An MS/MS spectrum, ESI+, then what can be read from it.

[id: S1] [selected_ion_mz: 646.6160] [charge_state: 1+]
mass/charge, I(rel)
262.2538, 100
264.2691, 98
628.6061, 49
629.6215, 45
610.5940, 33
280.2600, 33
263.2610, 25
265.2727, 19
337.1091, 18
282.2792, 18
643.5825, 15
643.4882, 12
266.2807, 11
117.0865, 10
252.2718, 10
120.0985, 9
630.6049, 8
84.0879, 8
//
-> Cer 42:3;O2, C42H79NO3, [M+H]+; ceramide by its class-specific fragments. Sum composition; the individual chains are not resolved. Retention 9.0 min.
Annotated peaks: 262.2538 C18H32N+; 264.2691 C18H34N+; 282.2792 C18H36NO+

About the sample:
Species: Homo sapiens
Acquired on: maXis
Study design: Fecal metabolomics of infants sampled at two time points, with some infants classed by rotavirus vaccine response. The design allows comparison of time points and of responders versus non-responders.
Material: stool
Extract: ethanol extraction
Recent antibiotic use: <6 months
Clinical group: rotavirus vaccine non-responder
Title: CMI - UVA Fecal Metabolomics 10.11.2018
